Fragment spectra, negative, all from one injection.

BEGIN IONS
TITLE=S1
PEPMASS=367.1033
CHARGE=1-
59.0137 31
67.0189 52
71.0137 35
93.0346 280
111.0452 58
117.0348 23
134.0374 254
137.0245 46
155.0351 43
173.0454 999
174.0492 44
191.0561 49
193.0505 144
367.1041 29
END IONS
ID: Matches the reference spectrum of 4-Feruloylquinic acid. Formula C17H20O9, ion [M-H]-, structure COc1cc(C=CC(=O)OC2C(O)CC(O)(C(=O)O)CC2O)ccc1O. CE 27.5.
Peak formulas, by exact mass: 367.1041 = C17H19O9- (precursor) | 193.0505 = C10H9O4- (*OC(=O)C=Cc1ccc(O)c(OC)c1) | 191.0561 = C7H11O6- quinate | 173.0454 = C7H9O5- (*C1C(O)CC(O)(C(=O)O)CC1O) | 155.0351 = C7H7O4- | 137.0245 = C7H5O3- | 134.0374 = C8H6O2-• | 117.0348 = C8H5O- | 111.0452 = C6H7O2- | 93.0346 = C6H5O- | 71.0137 = C3H3O2- | 67.0189 = C4H3O- | 59.0137 = C2H3O2- acetate or sugar cross-ring ion

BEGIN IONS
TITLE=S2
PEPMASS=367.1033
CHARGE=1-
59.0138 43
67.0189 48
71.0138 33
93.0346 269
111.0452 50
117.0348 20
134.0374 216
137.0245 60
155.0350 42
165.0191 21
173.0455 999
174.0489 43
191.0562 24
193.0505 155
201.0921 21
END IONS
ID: Putatively 4-Feruloylquinic acid (C17H20O9, [M-H]-): COc1cc(C=CC(=O)OC2C(O)CC(O)(C(=O)O)CC2O)ccc1O. Compound class: Organooxygen compounds. CE 27.5.
Peak formulas, by exact mass: 193.0505 = C10H9O4- (*OC(=O)C=Cc1ccc(O)c(OC)c1) | 191.0562 = C7H11O6- quinate | 173.0455 = C7H9O5- (*C1C(O)CC(O)(C(=O)O)CC1O) | 155.0350 = C7H7O4- | 137.0245 = C7H5O3- | 134.0374 = C8H6O2-• | 117.0348 = C8H5O- | 111.0452 = C6H7O2- | 93.0346 = C6H5O- | 71.0138 = C3H3O2- | 67.0189 = C4H3O- | 59.0138 = C2H3O2- acetate or sugar cross-ring ion

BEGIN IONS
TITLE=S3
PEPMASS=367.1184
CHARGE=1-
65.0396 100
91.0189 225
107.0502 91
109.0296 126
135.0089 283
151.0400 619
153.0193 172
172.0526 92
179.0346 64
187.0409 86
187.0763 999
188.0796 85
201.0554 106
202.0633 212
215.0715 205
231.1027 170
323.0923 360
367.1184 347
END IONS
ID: C21H19O6-; most likely C21H20O6 as [M-H]-. No structure assigned. CE 27.5.
Peak formulas, by exact mass: 367.1184 = C21H19O6- (precursor) | 323.0923 = C19H15O5- (C2H4O lost) | 231.1027 = C14H15O3- | 215.0715 = C13H11O3- | 202.0633 = C12H10O3-• | 201.0554 = C12H9O3- | 187.0763 = C12H11O2- | 187.0409 = C11H7O3- | 179.0346 = C9H7O4- | 153.0193 = C7H5O4- | 151.0400 = C8H7O3- | 109.0296 = C6H5O2- | 107.0502 = C7H7O- | 65.0396 = C5H5-

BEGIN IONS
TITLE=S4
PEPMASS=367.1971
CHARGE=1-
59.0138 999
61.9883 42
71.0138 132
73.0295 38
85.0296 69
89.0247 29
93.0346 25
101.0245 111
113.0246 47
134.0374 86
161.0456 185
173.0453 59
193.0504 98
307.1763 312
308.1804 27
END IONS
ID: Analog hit: 2-(hydroxymethyl)-6-(3-hydroxy-6-methylheptoxy)oxane-3,4,5-triol | CC(C)CCC(O)CCOC1OC(CO)C(O)C(O)C1O | [M+HCOO]- | delta +14.0157 | +CH2. Ion C16H31O9-, neutral C15H30O7. Likely change: one more CH2 (methylated form or homolog). The link is tentative. CE 27.5.
Peak formulas, by exact mass: 307.1763 = C14H27O7- (C2H4O2 lost) | 161.0456 = C6H9O5- | 113.0246 = C5H5O3- | 101.0245 = C4H5O3- | 85.0296 = C4H5O2- | 73.0295 = C3H5O2- | 71.0138 = C3H3O2- | 59.0138 = C2H3O2-

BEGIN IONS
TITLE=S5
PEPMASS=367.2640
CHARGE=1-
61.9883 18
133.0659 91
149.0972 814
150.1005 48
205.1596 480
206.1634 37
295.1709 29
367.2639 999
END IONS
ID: C25H35O2-; most likely C25H36O2 as [M-H]-. No structure assigned. Class: Benzene and substituted derivatives. CE 27.5.
Peak formulas, by exact mass: 367.2639 = C25H35O2- (precursor) | 205.1596 = C14H21O- | 149.0972 = C10H13O- | 133.0659 = C9H9O-
Ranked candidates for C25H36O2 [M-H]-: 0.18 CC(C)(C)CC(C)(C)c1ccc(O)c(Cc2cc(C(C)(C)C)ccc2O)c1 (in silico) | 0.04 CC(C)(C)c1cc(Cc2cccc(C(C)(C)C)c2O)c(O)c(C(C)(C)C)c1 | 0.03 CC(C)(C)c1ccc(O)c(Cc2cc(C(C)(C)C)cc(C(C)(C)C)c2O)c1 (in silico) | 0.75 not listed

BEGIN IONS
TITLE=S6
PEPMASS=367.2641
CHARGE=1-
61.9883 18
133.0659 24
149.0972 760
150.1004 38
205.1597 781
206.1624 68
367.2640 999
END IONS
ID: C25H35O2-; most likely C25H36O2 as [M-H]-. No structure assigned. Class: Benzene and substituted derivatives. CE 27.5.
Peak formulas, by exact mass: 367.2640 = C25H35O2- (precursor) | 205.1597 = C14H21O- | 149.0972 = C10H13O-
Ranked candidates for C25H36O2 [M-H]-: 0.18 CC(C)(C)CC(C)(C)c1ccc(O)c(Cc2cc(C(C)(C)C)ccc2O)c1 (in silico) | 0.04 CC(C)(C)c1cc(Cc2cccc(C(C)(C)C)c2O)c(O)c(C(C)(C)C)c1 | 0.03 CC(C)(C)c1ccc(O)c(Cc2cc(C(C)(C)C)cc(C(C)(C)C)c2O)c1 (in silico) | 0.75 not listed

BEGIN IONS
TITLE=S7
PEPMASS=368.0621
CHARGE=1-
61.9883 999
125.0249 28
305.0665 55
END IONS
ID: Precursor ion composition C15H14NO10-; no structure assigned. CE 27.5.

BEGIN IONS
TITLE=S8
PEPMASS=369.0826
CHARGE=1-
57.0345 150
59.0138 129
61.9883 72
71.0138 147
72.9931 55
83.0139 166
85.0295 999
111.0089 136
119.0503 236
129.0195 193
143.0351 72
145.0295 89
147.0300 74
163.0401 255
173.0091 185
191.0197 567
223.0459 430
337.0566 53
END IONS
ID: C16H17O10-; most likely C16H18O10 as [M-H]-. No structure assigned. CE 27.5.
Peak formulas, by exact mass: 337.0566 = C15H13O9- (CH4O lost) | 223.0459 = C7H11O8- | 191.0197 = C6H7O7- | 173.0091 = C6H5O6- | 163.0401 = C9H7O3- | 147.0300 = C5H7O5- | 145.0295 = C9H5O2- | 143.0351 = C6H7O4- | 129.0195 = C5H5O4- | 119.0503 = C8H7O- | 111.0089 = C5H3O3- | 85.0295 = C4H5O2- | 83.0139 = C4H3O2- | 72.9931 = C2HO3- | 71.0138 = C3H3O2- | 59.0138 = C2H3O2- | 57.0345 = C3H5O-

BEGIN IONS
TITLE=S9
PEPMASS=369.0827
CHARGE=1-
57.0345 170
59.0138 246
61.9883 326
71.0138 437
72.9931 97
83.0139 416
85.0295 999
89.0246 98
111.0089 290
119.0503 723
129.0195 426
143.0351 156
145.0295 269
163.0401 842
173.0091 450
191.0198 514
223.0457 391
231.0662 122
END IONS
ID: Ion formula C16H17O10-; adduct and structure open. CE 27.5.
Peak formulas, by exact mass: 231.0662 = C13H11O4- | 223.0457 = C7H11O8- | 191.0198 = C6H7O7- | 173.0091 = C6H5O6- | 163.0401 = C9H7O3- | 145.0295 = C9H5O2- | 143.0351 = C6H7O4- | 129.0195 = C5H5O4- | 119.0503 = C8H7O- | 111.0089 = C5H3O3- | 89.0246 = C3H5O3- | 85.0295 = C4H5O2- | 83.0139 = C4H3O2- | 72.9931 = C2HO3- | 71.0138 = C3H3O2- | 59.0138 = C2H3O2- | 57.0345 = C3H5O-

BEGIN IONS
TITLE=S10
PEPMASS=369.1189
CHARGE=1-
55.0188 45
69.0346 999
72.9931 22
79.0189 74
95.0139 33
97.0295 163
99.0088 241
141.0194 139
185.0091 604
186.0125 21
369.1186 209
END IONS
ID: C17H21O9-; most likely C17H22O9 as [M-H]-. No structure assigned. CE 27.5.
Peak formulas, by exact mass: 369.1186 = C17H21O9- (precursor) | 185.0091 = C7H5O6- | 141.0194 = C6H5O4- | 99.0088 = C4H3O3- | 97.0295 = C5H5O2- | 79.0189 = C5H3O- | 69.0346 = C4H5O- | 55.0188 = C3H3O-

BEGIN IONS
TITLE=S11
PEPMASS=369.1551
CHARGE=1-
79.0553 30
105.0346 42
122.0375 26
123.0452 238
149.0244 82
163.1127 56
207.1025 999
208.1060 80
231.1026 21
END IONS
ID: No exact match. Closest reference: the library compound, CC(=O)c1c(C)cc(OC2OC(CO)C(O)C(O)C2O)cc1O ([M-H]- 327.1085), shifted by +42.0470 (+C3H6). Formula C18H26O8, [M-H]-. CE 27.5.
Peak formulas, by exact mass: 207.1025 = C12H15O3- | 163.1127 = C11H15O- | 149.0244 = C8H5O3- | 123.0452 = C7H7O2- | 105.0346 = C7H5O- | 79.0553 = C6H7-

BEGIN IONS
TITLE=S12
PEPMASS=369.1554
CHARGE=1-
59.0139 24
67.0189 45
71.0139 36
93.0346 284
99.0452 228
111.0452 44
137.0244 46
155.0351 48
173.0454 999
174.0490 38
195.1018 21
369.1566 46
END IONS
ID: C18H25O8-; most likely C18H26O8 as [M-H]-. No structure assigned. Class: Organooxygen compounds. CE 27.5.
Peak formulas, by exact mass: 369.1566 = C18H25O8- (precursor) | 173.0454 = C7H9O5- | 155.0351 = C7H7O4- | 137.0244 = C7H5O3- | 111.0452 = C6H7O2- | 99.0452 = C5H7O2- | 93.0346 = C6H5O- | 67.0189 = C4H3O-

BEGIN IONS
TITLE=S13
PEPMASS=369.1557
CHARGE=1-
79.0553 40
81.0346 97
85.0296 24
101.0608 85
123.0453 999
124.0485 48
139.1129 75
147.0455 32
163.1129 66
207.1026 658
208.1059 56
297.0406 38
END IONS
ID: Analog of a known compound (CC(=O)c1c(C)cc(OC2OC(CO)C(O)C(O)C2O)cc1O); mass difference +42.0470, +C3H6. Ion C18H25O8-, neutral C18H26O8. The scaffold is a hypothesis. CE 27.5.
Peak formulas, by exact mass: 207.1026 = C12H15O3- | 163.1129 = C11H15O- | 123.0453 = C7H7O2- | 101.0608 = C5H9O2- | 81.0346 = C5H5O- | 79.0553 = C6H7-

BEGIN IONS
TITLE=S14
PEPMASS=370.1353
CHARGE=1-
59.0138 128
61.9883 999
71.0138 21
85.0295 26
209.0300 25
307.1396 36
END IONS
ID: Formula only (level 4): ion C13H24NO11-; adduct uncertain. CE 27.5.
Peak formulas, by exact mass: 59.0138 = C2H3O2-

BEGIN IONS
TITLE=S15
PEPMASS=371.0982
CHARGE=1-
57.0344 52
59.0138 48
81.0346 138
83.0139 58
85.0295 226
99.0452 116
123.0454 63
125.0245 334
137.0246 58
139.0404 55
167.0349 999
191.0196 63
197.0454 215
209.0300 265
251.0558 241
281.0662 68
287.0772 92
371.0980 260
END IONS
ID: C16H19O10-; most likely C16H20O10 as [M-H]-. No structure assigned. CE 27.5.
Peak formulas, by exact mass: 371.0980 = C16H19O10- (precursor) | 287.0772 = C12H15O8- (C4H4O2 lost) | 251.0558 = C12H11O6- | 209.0300 = C6H9O8- | 197.0454 = C9H9O5- | 191.0196 = C6H7O7- | 167.0349 = C8H7O4- | 139.0404 = C7H7O3- | 137.0246 = C7H5O3- | 125.0245 = C6H5O3- | 123.0454 = C7H7O2- | 99.0452 = C5H7O2- | 85.0295 = C4H5O2- | 83.0139 = C4H3O2- | 81.0346 = C5H5O- | 59.0138 = C2H3O2- | 57.0344 = C3H5O-

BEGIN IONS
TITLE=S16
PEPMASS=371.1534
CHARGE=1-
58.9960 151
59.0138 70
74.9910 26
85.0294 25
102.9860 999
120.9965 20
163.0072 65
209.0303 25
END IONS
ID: Ion C18H27O6S-; neutral C18H28O6S, RDBE 5; structure open. CE 27.5.
Peak formulas, by exact mass: 163.0072 = C5H7O4S- | 102.9860 = C3H3O2S- | 59.0138 = C2H3O2- | 58.9960 = C2H3S-

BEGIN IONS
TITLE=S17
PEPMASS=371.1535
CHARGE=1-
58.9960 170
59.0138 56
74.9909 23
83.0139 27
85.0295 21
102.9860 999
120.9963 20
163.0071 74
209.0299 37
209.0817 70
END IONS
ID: Best formula C18H28O6S as [M-H]-; not identified further. CE 27.5.
Peak formulas, by exact mass: 209.0817 = C11H13O4- | 163.0071 = C5H7O4S- | 102.9860 = C3H3O2S- | 59.0138 = C2H3O2- | 58.9960 = C2H3S-

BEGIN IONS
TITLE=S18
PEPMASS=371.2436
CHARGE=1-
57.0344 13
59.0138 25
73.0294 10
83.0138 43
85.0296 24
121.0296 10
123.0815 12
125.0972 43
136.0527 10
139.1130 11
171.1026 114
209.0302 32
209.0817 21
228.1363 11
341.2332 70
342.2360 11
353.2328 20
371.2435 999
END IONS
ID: C20H35O6-; most likely C20H36O6 as [M-H]-. No structure assigned. CE 27.5.
Peak formulas, by exact mass: 371.2435 = C20H35O6- (precursor) | 341.2332 = C19H33O5- (CH2O lost) | 171.1026 = C9H15O3- | 139.1130 = C9H15O- | 125.0972 = C8H13O- | 123.0815 = C8H11O- | 121.0296 = C7H5O2- | 85.0296 = C4H5O2- | 83.0138 = C4H3O2- | 73.0294 = C3H5O2- | 59.0138 = C2H3O2- | 57.0344 = C3H5O-

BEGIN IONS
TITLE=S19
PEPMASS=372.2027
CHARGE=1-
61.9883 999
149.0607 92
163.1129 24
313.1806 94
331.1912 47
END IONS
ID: The ion is best explained as C18H30NO7-. CE 27.5.
Peak formulas, by exact mass: 149.0607 = C9H9O2-

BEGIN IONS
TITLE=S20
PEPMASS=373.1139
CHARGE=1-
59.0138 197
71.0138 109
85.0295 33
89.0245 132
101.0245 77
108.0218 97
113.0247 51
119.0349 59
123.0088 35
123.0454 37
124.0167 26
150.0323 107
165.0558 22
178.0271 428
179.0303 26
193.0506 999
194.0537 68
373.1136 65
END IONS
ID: C16H21O10-; most likely C16H22O10 as [M-H]-. No structure assigned. Class: Organooxygen compounds. CE 27.5.
Peak formulas, by exact mass: 373.1136 = C16H21O10- (precursor) | 193.0506 = C10H9O4- | 178.0271 = C9H6O4-• | 150.0323 = C8H6O3-• | 119.0349 = C4H7O4- | 113.0247 = C5H5O3- | 101.0245 = C4H5O3- | 89.0245 = C3H5O3- | 71.0138 = C3H3O2- | 59.0138 = C2H3O2-
Ranked candidates for C16H22O10 [M-H]-: 0.15 COc1cc(C(=O)C(O)COC2OC(CO)C(O)C(O)C2O)ccc1O (in silico) | 0.06 COc1cc(C(=O)C(CO)OC2OC(CO)C(O)C(O)C2O)ccc1O (in silico) | 0.79 not listed

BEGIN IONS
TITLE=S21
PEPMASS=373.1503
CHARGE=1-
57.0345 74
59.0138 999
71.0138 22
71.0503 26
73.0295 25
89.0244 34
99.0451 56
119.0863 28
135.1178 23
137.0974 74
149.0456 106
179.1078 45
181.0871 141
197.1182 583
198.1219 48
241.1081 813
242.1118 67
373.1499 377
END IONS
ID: Ion formula C17H25O9-; adduct and structure open. CE 27.5.
Peak formulas, by exact mass: 373.1499 = C17H25O9- (precursor) | 241.1081 = C12H17O5- | 197.1182 = C11H17O3- | 181.0871 = C10H13O3- | 179.1078 = C11H15O2- | 149.0456 = C5H9O5- | 137.0974 = C9H13O- | 99.0451 = C5H7O2- | 59.0138 = C2H3O2- | 57.0345 = C3H5O-

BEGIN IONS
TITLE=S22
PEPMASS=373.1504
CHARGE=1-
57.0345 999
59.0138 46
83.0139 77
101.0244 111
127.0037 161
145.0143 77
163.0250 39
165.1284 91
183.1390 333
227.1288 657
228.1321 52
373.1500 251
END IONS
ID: Tentative composition C17H25O9-. CE 27.5.
Peak formulas, by exact mass: 373.1500 = C17H25O9- (precursor) | 227.1288 = C12H19O4- | 183.1390 = C11H19O2- | 165.1284 = C11H17O- | 145.0143 = C5H5O5- | 127.0037 = C5H3O4- | 101.0244 = C4H5O3- | 83.0139 = C4H3O2- | 59.0138 = C2H3O2- | 57.0345 = C3H5O-

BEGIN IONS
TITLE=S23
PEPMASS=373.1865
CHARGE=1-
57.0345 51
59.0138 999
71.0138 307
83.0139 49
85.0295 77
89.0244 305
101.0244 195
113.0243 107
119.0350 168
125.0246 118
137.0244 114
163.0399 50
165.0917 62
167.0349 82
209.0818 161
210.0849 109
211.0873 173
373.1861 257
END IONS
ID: C18H29O8-; most likely C18H30O8 as [M-H]-. No structure assigned. CE 27.5.
Peak formulas, by exact mass: 373.1861 = C18H29O8- (precursor) | 209.0818 = C11H13O4- | 167.0349 = C8H7O4- | 165.0917 = C10H13O2- | 163.0399 = C9H7O3- | 137.0244 = C7H5O3- | 125.0246 = C6H5O3- | 119.0350 = C4H7O4- | 113.0243 = C5H5O3- | 101.0244 = C4H5O3- | 89.0244 = C3H5O3- | 85.0295 = C4H5O2- | 83.0139 = C4H3O2- | 71.0138 = C3H3O2- | 59.0138 = C2H3O2- | 57.0345 = C3H5O-

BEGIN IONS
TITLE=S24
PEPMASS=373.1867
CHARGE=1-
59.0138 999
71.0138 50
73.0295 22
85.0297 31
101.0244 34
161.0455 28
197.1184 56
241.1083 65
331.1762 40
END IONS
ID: C18H29O8-; most likely C18H30O8 as [M-H]-. No structure assigned. CE 27.5.
Peak formulas, by exact mass: 331.1762 = C16H27O7- (C2H2O lost) | 241.1083 = C12H17O5- | 197.1184 = C11H17O3- | 71.0138 = C3H3O2- | 59.0138 = C2H3O2-

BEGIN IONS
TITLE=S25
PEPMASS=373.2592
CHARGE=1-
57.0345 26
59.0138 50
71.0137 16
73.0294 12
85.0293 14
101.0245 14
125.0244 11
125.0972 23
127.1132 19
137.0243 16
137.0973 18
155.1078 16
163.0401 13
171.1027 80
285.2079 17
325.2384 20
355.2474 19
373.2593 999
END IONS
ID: C20H37O6-; most likely C20H38O6 as [M-H]-. No structure assigned. CE 27.5.
Peak formulas, by exact mass: 373.2593 = C20H37O6- (precursor) | 325.2384 = C19H33O4- (CH4O2 lost) | 285.2079 = C16H29O4- (C4H8O2 lost) | 171.1027 = C9H15O3- | 163.0401 = C9H7O3- | 155.1078 = C9H15O2- | 137.0973 = C9H13O- | 137.0243 = C7H5O3- | 127.1132 = C8H15O- | 125.0972 = C8H13O- | 125.0244 = C6H5O3- | 101.0245 = C4H5O3- | 85.0293 = C4H5O2- | 73.0294 = C3H5O2- | 71.0137 = C3H3O2- | 59.0138 = C2H3O2- | 57.0345 = C3H5O-

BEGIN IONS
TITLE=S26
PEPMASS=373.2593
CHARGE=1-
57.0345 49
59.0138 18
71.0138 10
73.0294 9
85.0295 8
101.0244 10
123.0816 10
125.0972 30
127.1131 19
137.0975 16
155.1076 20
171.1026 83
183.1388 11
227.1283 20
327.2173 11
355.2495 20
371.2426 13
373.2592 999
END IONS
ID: C20H37O6-; most likely C20H38O6 as [M-H]-. No structure assigned. CE 27.5.
Peak formulas, by exact mass: 373.2592 = C20H37O6- (precursor) | 355.2495 = C20H35O5- (H2O lost) | 327.2173 = C18H31O5- (C2H6O lost) | 183.1388 = C11H19O2- | 171.1026 = C9H15O3- | 155.1076 = C9H15O2- | 137.0975 = C9H13O- | 127.1131 = C8H15O- | 125.0972 = C8H13O- | 123.0816 = C8H11O- | 101.0244 = C4H5O3- | 85.0295 = C4H5O2- | 73.0294 = C3H5O2- | 71.0138 = C3H3O2- | 59.0138 = C2H3O2- | 57.0345 = C3H5O-

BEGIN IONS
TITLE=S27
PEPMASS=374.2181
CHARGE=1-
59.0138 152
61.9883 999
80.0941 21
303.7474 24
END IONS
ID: Ion formula C18H32NO7-; adduct and structure open. CE 27.5.
Peak formulas, by exact mass: 59.0138 = C2H3O2-

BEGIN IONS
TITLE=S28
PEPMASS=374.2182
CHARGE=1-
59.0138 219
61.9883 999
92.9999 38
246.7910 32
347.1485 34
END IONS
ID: Ion formula C18H32NO7-; adduct and structure open. CE 27.5.
Peak formulas, by exact mass: 59.0138 = C2H3O2-

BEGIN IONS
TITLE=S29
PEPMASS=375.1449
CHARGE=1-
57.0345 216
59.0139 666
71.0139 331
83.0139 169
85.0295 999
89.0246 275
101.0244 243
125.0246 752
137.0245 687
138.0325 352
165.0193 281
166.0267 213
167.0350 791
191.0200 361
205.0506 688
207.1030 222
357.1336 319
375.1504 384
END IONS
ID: Ion formula C20H23O7-; adduct and structure open. CE 27.5.
Peak formulas, by exact mass: 207.1030 = C12H15O3- | 205.0506 = C11H9O4- | 191.0200 = C6H7O7- | 167.0350 = C8H7O4- | 166.0267 = C8H6O4-• | 165.0193 = C8H5O4- | 138.0325 = C7H6O3-• | 137.0245 = C7H5O3- | 125.0246 = C6H5O3- | 101.0244 = C4H5O3- | 89.0246 = C3H5O3- | 85.0295 = C4H5O2- | 83.0139 = C4H3O2- | 71.0139 = C3H3O2- | 59.0139 = C2H3O2- | 57.0345 = C3H5O-

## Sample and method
Species named by the depositors: Biancaea decapetala
Instrument: Q Exactive
Title: Reference metabolome of Biancaea decapetala, several tissues, redundant spectra removed
